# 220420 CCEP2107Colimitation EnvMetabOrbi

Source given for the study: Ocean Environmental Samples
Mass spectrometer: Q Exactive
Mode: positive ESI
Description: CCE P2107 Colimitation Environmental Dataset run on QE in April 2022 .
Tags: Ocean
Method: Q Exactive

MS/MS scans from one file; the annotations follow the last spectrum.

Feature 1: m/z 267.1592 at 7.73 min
strong (>30%): 165.091 [C10H13O2+] 235.133 [C14H19O3+ (CH4O lost)] 267.159 [precursor] 207.138 [C13H19O2+ (C2H4O2 lost)]
medium (5-30%): 217.123 [C14H17O2+ (CH6O2 lost)] 222.186 109.029 [C6H5O2+] 193.123 [C12H17O2+ (C3H6O2 lost)] 189.128 [C13H17O+ (C2H6O3 lost)] 97.065 [C6H9O+] 249.149 [C15H21O3+ (H2O lost)] 175.112 [C12H15O+ (C3H8O3 lost)] 133.101 [C10H13+] 151.075 [C9H11O2+] 207.102 [C12H15O3+ (C3H8O lost)] 123.080 [C8H11O+] 147.117 [C11H15+] 119.086 [C9H11+] 151.112 [C10H15O+] 161.096 [C11H13O+] 147.081 [C10H11O+] 93.070 [C7H9+] 95.086 [C7H11+] 83.049 [C5H7O+] 105.070 [C8H9+] 139.075 [C8H11O2+] 175.076 171.117 [C13H15+ (C2H8O4 lost)]
Feature 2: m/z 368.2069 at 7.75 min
strong (>30%): 333.170 [C19H25O5+ (H2O + NH3 lost)] 351.180 [C19H27O6+ (NH3 lost)] 305.175 [C18H25O4+ (CH5NO2 lost)] 319.154 [C18H23O5+ (CH7NO lost)] 273.149 [C17H21O3+ (C2H9NO3 lost)] 287.164 [C18H23O3+ (CH7NO3 lost)] 301.144 [C18H21O4+ (CH9NO2 lost)] 315.159 [C19H23O4+ (2 H2O + NH3 lost)]
medium (5-30%): 255.138 [C17H19O2+] 291.159 [C17H23O4+ (C2H7NO2 lost)] 351.143 245.154 [C16H21O2+] 259.169 [C17H23O2+] 213.128 227.143 [C16H19O+] 333.207 259.133 [C16H19O3+] 231.138 [C15H19O2+] 291.123 [C16H19O5+ (C3H11NO lost)] 171.117 [C13H15+] 107.086 [C8H11+] 185.133 [C14H17+] 159.117 [C12H15+] 305.138 [C17H21O5+ (C2H9NO lost)] 119.086 [C9H11+] 241.123 [C16H17O2+] 315.196 133.101 [C10H13+]
Feature 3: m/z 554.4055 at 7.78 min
strong (>30%): 554.406 [precursor]
medium (5-30%): 536.395 [C31H54NO6+ (H2O lost)] 156.102 [C8H14NO2+] 518.385 [C31H52NO5+ (2 H2O lost)] 312.217 [C17H30NO4+] 238.180 [C14H24NO2+] 95.086 [C7H11+] 294.207 [C17H28NO3+] 444.348 [C28H46NO3+] 462.358 [C28H48NO4+ (C3H8O3 lost)]
weak (<5%): 500.375 [C31H50NO4+ (3 H2O lost)] 480.369 [C28H50NO5+ (C3H6O2 lost)] 110.097 [C7H12N+] 138.091 [C8H12NO+] 119.086 [C9H11+] 107.086 [C8H11+] 93.070 [C7H9+] 147.117 [C11H15+] 220.170 [C14H22NO+] 284.222 [C16H30NO3+] 102.055 [C4H8NO2+] 121.101 [C9H13+] 133.101 [C10H13+] 159.117 [C12H15+] 81.070 [C6H9+] 266.212 [C16H28NO2+] 105.070 [C8H9+] 109.101 [C8H13+]
Feature 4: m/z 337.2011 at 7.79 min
strong (>30%): 337.201 [precursor] 235.133 [C14H19O3+] 151.076 [C9H11O2+]
medium (5-30%): 97.029 [C5H5O2+] 207.138 [C13H19O2+] 189.128 [C13H17O+] 305.175 [C18H25O4+ (CH4O lost)] 147.044 [C9H7O2+] 217.123 [C14H17O2+] 259.133 [C16H19O3+ (C3H10O2 lost)] 319.191 [C19H27O4+ (H2O lost)] 175.112 [C12H15O+] 305.138 171.117 [C13H15+] 161.096 [C11H13O+] 231.138 [C15H19O2+] 173.133 [C13H17+] 123.081 [C8H11O+] 287.128 319.154 287.164 [C18H23O3+ (CH6O2 lost)] 213.127 107.086 [C8H11+] 133.101 [C10H13+]
weak (<5%): 203.107 [C13H15O2+] 245.117 241.123 [C16H17O2+ (C3H12O3 lost)] 119.086 [C9H11+]
Feature 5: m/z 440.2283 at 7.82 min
strong (>30%): 405.191 [C22H29O7+ (H2O + NH3 lost)] 391.177 373.165 [C21H25O6+ (CH9NO2 lost)] 345.170 [C20H25O5+ (C2H9NO3 lost)] 327.159 [C20H23O4+] 423.205 359.186 [C21H27O5+ (CH7NO3 lost)] 313.144 [C19H21O4+] 387.177 181.122 [C11H17O2+] 299.164 [C19H23O3+] 363.181 [C20H27O6+ (C2H7NO2 lost)] 285.149 267.138 271.133 133.101 [C10H13+] 355.154 [C21H23O5+ (CH11NO3 lost)] 377.199 331.154 [C19H23O5+] 107.085 [C8H11+]
medium (5-30%): 317.175 [C19H25O4+] 291.158 303.159 [C18H23O4+] 157.101 [C12H13+] 119.086 [C9H11+] 189.091 [C12H13O2+] 317.138 299.128
Feature 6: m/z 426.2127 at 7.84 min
strong (>30%): 101.060 [C5H9O2+] 143.107 [C8H15O2+]
medium (5-30%): 157.122 [C9H17O2+] 125.096 [C8H13O+] 377.161 [C20H25O7+ (CH7NO lost)] 117.055 [C5H9O3+] 391.175 [C21H27O7+ (H2O + NH3 lost)] 83.086 [C6H11+] 111.081 [C7H11O+] 97.101 [C7H13+] 331.155 [C19H23O5+ (C2H9NO3 lost)] 409.184 359.149 [C20H23O6+ (CH9NO2 lost)] 391.214 299.129 [C18H19O4+] 271.134 313.144 [C19H21O4+] 107.086 [C8H11+] 349.165 [C19H25O6+ (C2H7NO2 lost)] 267.142 285.149 [C18H21O3+] 359.187 363.181 [C20H27O6+ (CH5NO2 lost)] 155.107 [C9H15O2+] 345.171 [C20H25O5+ (CH7NO3 lost)] 331.192 [C20H27O4+ (CH5NO4 lost)] 243.138 [C16H19O2+] 119.086 [C9H11+]
Feature 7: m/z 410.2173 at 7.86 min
strong (>30%): 375.180 [C21H27O6+ (H2O + NH3 lost)] 393.191 [C21H29O7+ (NH3 lost)] 315.159 [C19H23O4+ (C2H9NO3 lost)] 361.165 [C20H25O6+ (CH7NO lost)] 347.186 [C20H27O5+ (CH5NO2 lost)] 343.154 [C20H23O5+ (CH9NO2 lost)] 329.175 [C20H25O4+ (CH7NO3 lost)] 153.091 [C9H13O2+] 333.170 [C19H25O5+ (C2H7NO2 lost)] 357.170 [C21H25O5+ (2 H2O + NH3 lost)] 155.107 [C9H15O2+] 269.154 [C18H21O2+] 255.138 297.149 [C19H21O3+] 135.080 [C9H11O+] 93.070 [C7H9+]
medium (5-30%): 229.123 [C15H17O2+] 301.144 [C18H21O4+] 287.164 [C18H23O3+] 273.149 [C17H21O3+] 107.086 [C8H11+] 109.065 [C7H9O+] 241.123 171.117 [C13H15+] 393.152 173.096 [C12H13O+] 361.127 283.133 [C18H19O3+]
Feature 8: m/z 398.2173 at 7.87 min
strong (>30%): 303.159 [C18H23O4+ (C2H9NO3 lost)] 335.185 [C19H27O5+ (CH5NO2 lost)] 331.154 [C19H23O5+ (CH9NO2 lost)] 363.180 [C20H27O6+ (H2O + NH3 lost)] 349.165 [C19H25O6+ (CH7NO lost)] 285.149 [C18H21O3+] 381.191 [C20H29O7+ (NH3 lost)] 271.133 [C17H19O3+] 243.138 229.123 317.175 [C19H25O4+ (CH7NO3 lost)] 321.170 [C18H25O5+ (C2H7NO2 lost)] 257.154 [C17H21O2+] 345.169 [C20H25O5+ (2 H2O + NH3 lost)] 299.128 [C18H19O4+ (C2H13NO3 lost)] 313.143 [C19H21O4+ (CH11NO3 lost)] 253.123 [C17H17O2+] 289.144 [C17H21O4+] 235.169 [C15H23O2+] 317.138 [C18H21O5+ (C2H11NO2 lost)] 133.101 [C10H13+]
medium (5-30%): 225.128 366.279 349.127 145.101 [C11H13+] 275.164 [C17H23O3+] 335.148 109.065 [C7H9O+]
Feature 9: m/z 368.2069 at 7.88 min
strong (>30%): 333.170 [C19H25O5+ (H2O + NH3 lost)] 351.180 [C19H27O6+ (NH3 lost)] 319.154 [C18H23O5+ (CH7NO lost)] 273.149 [C17H21O3+ (C2H9NO3 lost)] 305.175 [C18H25O4+ (CH5NO2 lost)] 301.144 [C18H21O4+ (CH9NO2 lost)] 245.154 [C16H21O2+] 259.133 [C16H19O3+]
medium (5-30%): 287.164 [C18H23O3+ (CH7NO3 lost)] 291.159 [C17H23O4+ (C2H7NO2 lost)] 255.138 [C17H19O2+] 277.144 [C16H21O4+ (C3H9NO2 lost)] 315.159 [C19H23O4+ (2 H2O + NH3 lost)] 227.143 [C16H19O+] 333.206 259.169 [C17H23O2+] 231.138 [C15H19O2+] 245.117 185.133 [C14H17+] 213.128 171.117 [C13H15+] 305.138 [C17H21O5+ (C2H9NO lost)] 315.196 105.070 [C8H9+] 227.108 161.096 [C11H13O+] 119.086 [C9H11+] 351.143
Feature 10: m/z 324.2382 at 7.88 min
strong (>30%): 169.123 [C10H17O2+]
medium (5-30%): 89.060 [C4H9O2+] 151.097 [C6H15O4+] 133.086 [C6H13O3+] 125.096 [C8H13O+] 97.101 [C7H13+] 157.123 [C9H17O2+] 275.186 [C14H27O5+ (CH7NO lost)] 307.158 99.044 [C5H7O2+] 289.180 307.218 289.144
weak (<5%): 83.086 [C6H11+]
Feature 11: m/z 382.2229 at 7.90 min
strong (>30%): 169.122 [C10H17O2+]
medium (5-30%): 117.055 [C5H9O3+] 347.185 [C20H27O5+ (H2O + NH3 lost)] 365.197 [C20H29O6+ (NH3 lost)] 99.044 [C5H7O2+] 301.179 [C19H25O3+ (CH7NO3 lost)]
weak (<5%): 319.191 [C19H27O4+ (CH5NO2 lost)] 273.185 [C18H25O2+]
Feature 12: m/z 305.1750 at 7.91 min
strong (>30%): 305.175 [precursor] 287.164 [C18H23O3+ (H2O lost)] 231.138 [C15H19O2+ (C3H6O2 lost)] 175.076 [C11H11O2+]
medium (5-30%): 151.076 [C9H11O2+] 245.118 [C15H17O3+ (C3H8O lost)] 187.112 [C13H15O+] 245.154 [C16H21O2+ (C2H4O2 lost)] 149.060 [C9H9O2+] 247.133 [C15H19O3+ (C3H6O lost)] 227.143 [C16H19O+ (C2H6O3 lost)] 181.086 [C10H13O3+] 121.065 [C8H9O+] 259.170 [C17H23O2+ (CH2O2 lost)] 109.065 [C7H9O+] 203.107 [C13H15O2+] 107.086 [C8H11+] 157.102 [C12H13+] 213.091 163.076 [C10H11O2+] 171.117 [C13H15+] 145.101 [C11H13+] 231.103 [C14H15O3+ (C4H10O lost)] 185.133 [C14H17+] 185.096 [C13H13O+] 161.096 [C11H13O+] 159.117 [C12H15+] 227.107 [C15H15O2+ (C3H10O2 lost)]

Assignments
1 (267.1592): Ion formula C15H23O4+; adduct and structure open.
2 (368.2069): C19H30NO6+; most likely C19H26O6 as [M+NH4]+. No structure assigned.
3 (554.4055): C31H56NO7+; most likely C31H55NO7 as [M+H]+. No structure assigned.
4 (337.2011): Ion formula C19H29O5+; adduct and structure open.
5 (440.2283): Ion formula C22H34NO8+; adduct and structure open.
6 (426.2127): C21H32NO8+; most likely C21H28O8 as [M+NH4]+. No structure assigned.
7 (410.2173): C21H32NO7+; most likely C21H28O7 as [M+NH4]+. No structure assigned.
8 (398.2173): C20H32NO7+; most likely C20H28O7 as [M+NH4]+. No structure assigned.
9 (368.2069): Ion formula C19H30NO6+; adduct and structure open.
10 (324.2382): C15H34NO6+; most likely C15H30O6 as [M+NH4]+. No structure assigned.
11 (382.2229): C20H32NO6+; most likely C20H28O6 as [M+NH4]+. No structure assigned.
12 (305.1750): Ion formula C18H25O4+; adduct and structure open.
